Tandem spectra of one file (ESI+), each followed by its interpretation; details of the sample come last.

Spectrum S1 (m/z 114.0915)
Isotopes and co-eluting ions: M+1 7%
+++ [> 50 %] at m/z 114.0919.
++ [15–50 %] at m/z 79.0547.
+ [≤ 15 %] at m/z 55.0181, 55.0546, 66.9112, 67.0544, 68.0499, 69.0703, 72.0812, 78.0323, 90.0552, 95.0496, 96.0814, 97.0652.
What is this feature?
Composition C6H12NO+; not identified further. Estimated probability 1.00. Eluted at 8.5 min. CE 35.
Peaks: 114.0919 = C6H12NO+ (precursor); 97.0652 = C6H9O+ loss of NH3; 96.0814 = C6H10N+ loss of H2O; 79.0547 = C6H7+ loss of H2O + NH3; 72.0812 = C4H10N+ loss of C2H2O; 69.0703 = C5H9+ loss of CH3NO; 68.0499 = C4H6N+ loss of C2H6O; 67.0544 = C5H7+ loss of CH5NO; 55.0546 = C4H7+ loss of C2H5NO; 55.0181 = C3H3O+ loss of C3H9N

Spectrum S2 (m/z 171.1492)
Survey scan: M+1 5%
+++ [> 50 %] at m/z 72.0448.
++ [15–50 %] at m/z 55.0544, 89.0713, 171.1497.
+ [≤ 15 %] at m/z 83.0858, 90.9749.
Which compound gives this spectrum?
Ion C9H19N2O+, likely [M+H]+ of C9H18N2O; structure open. Estimated probability 0.98. Eluted at 8.6 min. CE 35.
Structure candidates for C9H18N2O [M+H]+, most likely first: 3-Cyclohexyl-1,1-dimethylurea, CN(C)C(=O)NC1CCCCC1 (0.26); none of these (0.74)
Peaks: 171.1497 = C9H19N2O+ (precursor); 89.0713 = C3H9N2O+ loss of C6H10; 83.0858 = C6H11+ loss of C3H8N2O; 72.0448 = C3H6NO+ loss of C6H13N; 55.0544 = C4H7+

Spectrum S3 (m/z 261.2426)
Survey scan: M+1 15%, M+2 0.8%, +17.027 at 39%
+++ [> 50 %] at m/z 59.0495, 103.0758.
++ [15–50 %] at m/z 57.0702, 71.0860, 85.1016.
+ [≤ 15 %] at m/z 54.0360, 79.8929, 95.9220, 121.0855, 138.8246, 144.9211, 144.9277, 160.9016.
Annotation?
Ion C15H33O3+, likely [M+H]+ of C15H32O3; structure open. Estimated probability 0.95. Eluted at 8.6 min. CE 35.
Structure candidates for C15H32O3 [M+H]+, most likely first: 1-[2-(2-methoxyethoxy)ethoxy]decane, CCCCCCCCCCOCCOCCOC (0.45); none of these (0.55)
Peaks: 121.0855 = C5H13O3+; 103.0758 = C5H11O2+; 85.1016 = C6H13+; 71.0860 = C5H11+; 59.0495 = C3H7O+; 57.0702 = C4H9+

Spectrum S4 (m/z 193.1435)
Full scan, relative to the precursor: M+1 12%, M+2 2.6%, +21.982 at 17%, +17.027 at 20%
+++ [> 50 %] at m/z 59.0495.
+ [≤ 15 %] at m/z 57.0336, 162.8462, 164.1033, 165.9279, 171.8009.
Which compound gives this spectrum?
Ion C9H21O4+, likely [M+H]+ of C9H20O4; structure open. Estimated probability 0.97. Eluted at 8.6 min. CE 35.
Structure candidates for C9H20O4 [M+H]+, most likely first: 2-[2-(2-hydroxypropoxy)propoxy]propan-1-ol, CC(O)COC(C)COC(C)CO (0.19); 1-[2-(2-hydroxypropoxy)propoxy]propan-2-ol, CC(O)COCC(C)OCC(C)O (0.10); 3-[3-(3-hydroxypropoxy)propoxy]propan-1-ol, OCCCOCCCOCCCO (0.07); none of these (0.64)
Peaks: 59.0495 = C3H7O+; 57.0336 = C3H5O+

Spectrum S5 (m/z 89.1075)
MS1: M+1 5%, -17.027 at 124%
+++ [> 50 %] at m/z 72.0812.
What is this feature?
Ion C4H13N2+, likely [M+H]+ of C4H12N2; structure open. Estimated probability 0.77. Eluted at 8.6 min. CE 35.
Structure candidates for C4H12N2 [M+H]+, most likely first: Putrescine, NCCCCN (0.08); 1,1-Dimethylethylenediamine, CN(C)CCN (0.06); N-Ethylethylenediamine, CCNCCN (0.05); 2-N'-methylpropane-2,2-diamine, CNC(C)(C)N (in silico) (0.03); none of these (0.78)
Peaks: 72.0812 = C4H10N+ loss of NH3

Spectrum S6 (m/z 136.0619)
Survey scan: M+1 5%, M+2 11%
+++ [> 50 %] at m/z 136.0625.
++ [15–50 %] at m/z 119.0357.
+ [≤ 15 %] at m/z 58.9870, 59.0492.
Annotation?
Composition C5H6N5+; not identified further. Estimated probability 1.00. Eluted at 8.6 min. CE 35.
Peaks: 136.0625 = C5H6N5+ (precursor); 119.0357 = C5H3N4+ loss of NH3

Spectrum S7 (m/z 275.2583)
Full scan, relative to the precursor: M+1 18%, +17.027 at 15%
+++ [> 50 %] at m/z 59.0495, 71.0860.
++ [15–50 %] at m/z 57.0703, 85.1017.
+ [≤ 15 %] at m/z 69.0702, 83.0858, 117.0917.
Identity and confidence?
Ion C16H35O3+, likely [M+H]+ of C16H34O3; structure open. Estimated probability 0.99. Eluted at 8.6 min. CE 35.
Structure candidates for C16H34O3 [M+H]+, most likely first: 1-(1-decoxypropan-2-yloxy)propan-2-ol, CCCCCCCCCCOCC(C)OCC(C)O (0.11); CC(C)CCCC(C)CCOCC(C)OCC(C)O (in silico) (0.08); none of these (0.81)
Peaks: 117.0917 = C6H13O2+; 85.1017 = C6H13+; 71.0860 = C5H11+; 59.0495 = C3H7O+; 57.0703 = C4H9+

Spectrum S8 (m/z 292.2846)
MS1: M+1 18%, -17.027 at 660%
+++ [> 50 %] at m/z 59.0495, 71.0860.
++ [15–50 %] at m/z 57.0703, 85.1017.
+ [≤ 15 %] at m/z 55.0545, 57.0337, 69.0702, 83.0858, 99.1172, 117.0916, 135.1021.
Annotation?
Ion C16H38NO3+, likely [M+NH4]+ of C16H34O3; structure open. Estimated probability 0.95. Eluted at 8.6 min. CE 35.
Peaks: 135.1021 = C6H15O3+; 117.0916 = C6H13O2+; 85.1017 = C6H13+; 71.0860 = C5H11+; 59.0495 = C3H7O+; 57.0703 = C4H9+

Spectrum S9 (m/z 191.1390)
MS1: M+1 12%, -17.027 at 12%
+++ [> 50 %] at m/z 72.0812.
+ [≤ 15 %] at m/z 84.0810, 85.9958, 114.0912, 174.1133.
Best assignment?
Ion C8H19N2O3+, likely [M+H]+ of C8H18N2O3; structure open. Estimated probability 0.85. Eluted at 8.6 min. CE 35.
Structure candidates for C8H18N2O3 [M+H]+, most likely first: NCCCCNCCC(O)C(=O)O (in silico) (0.15); NCCCCNCC(=O)C(O)CO (in silico) (0.05); none of these (0.80)
Peaks: 174.1133 = C8H16NO3+ loss of NH3; 114.0912 = C6H12NO+ loss of C2H7NO2; 84.0810 = C5H10N+; 72.0812 = C4H10N+

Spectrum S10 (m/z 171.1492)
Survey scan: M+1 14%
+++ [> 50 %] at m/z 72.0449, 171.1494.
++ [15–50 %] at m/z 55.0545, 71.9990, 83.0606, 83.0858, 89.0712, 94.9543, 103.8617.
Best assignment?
Ion C9H19N2O+, likely [M+H]+ of C9H18N2O; structure open. Estimated probability 0.95. Eluted at 8.6 min. CE 35.
Structure candidates for C9H18N2O [M+H]+, most likely first: 3-Cyclohexyl-1,1-dimethylurea, CN(C)C(=O)NC1CCCCC1 (0.25); none of these (0.75)
Peaks: 171.1494 = C9H19N2O+ (precursor); 89.0712 = C3H9N2O+ loss of C6H10; 83.0858 = C6H11+ loss of C3H8N2O; 83.0606 = C4H7N2+ loss of C5H12O; 72.0449 = C3H6NO+ loss of C6H13N; 55.0545 = C4H7+

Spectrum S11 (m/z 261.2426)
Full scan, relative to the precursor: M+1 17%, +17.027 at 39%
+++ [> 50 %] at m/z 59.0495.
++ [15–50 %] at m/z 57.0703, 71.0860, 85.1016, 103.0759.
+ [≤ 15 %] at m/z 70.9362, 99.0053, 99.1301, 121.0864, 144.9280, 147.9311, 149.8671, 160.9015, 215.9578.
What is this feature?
Ion C15H33O3+, likely [M+H]+ of C15H32O3; structure open. Estimated probability 0.96. Eluted at 8.7 min. CE 35.
Structure candidates for C15H32O3 [M+H]+, most likely first: 1-[2-(2-methoxyethoxy)ethoxy]decane, CCCCCCCCCCOCCOCCOC (0.45); none of these (0.55)
Peaks: 103.0759 = C5H11O2+; 85.1016 = C6H13+; 71.0860 = C5H11+; 59.0495 = C3H7O+; 57.0703 = C4H9+

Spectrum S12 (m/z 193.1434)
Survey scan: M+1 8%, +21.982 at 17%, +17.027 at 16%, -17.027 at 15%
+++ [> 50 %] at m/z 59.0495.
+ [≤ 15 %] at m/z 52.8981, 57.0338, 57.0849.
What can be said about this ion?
Composition C9H21O4+; not identified further. Estimated probability 0.98. Eluted at 8.7 min. CE 35.
Structure candidates for C9H20O4 [M+H]+, most likely first: 2-[2-(2-hydroxypropoxy)propoxy]propan-1-ol, CC(O)COC(C)COC(C)CO (0.30); 3-[3-(3-hydroxypropoxy)propoxy]propan-1-ol, OCCCOCCCOCCCO (0.09); CC(CO)OCCCOCCCO (in silico) (0.03); none of these (0.58)
Peaks: 59.0495 = C3H7O+; 57.0338 = C3H5O+

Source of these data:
Source: Vibrio cholerae
Acquired on: Thermo Fusion Orbitrap
Run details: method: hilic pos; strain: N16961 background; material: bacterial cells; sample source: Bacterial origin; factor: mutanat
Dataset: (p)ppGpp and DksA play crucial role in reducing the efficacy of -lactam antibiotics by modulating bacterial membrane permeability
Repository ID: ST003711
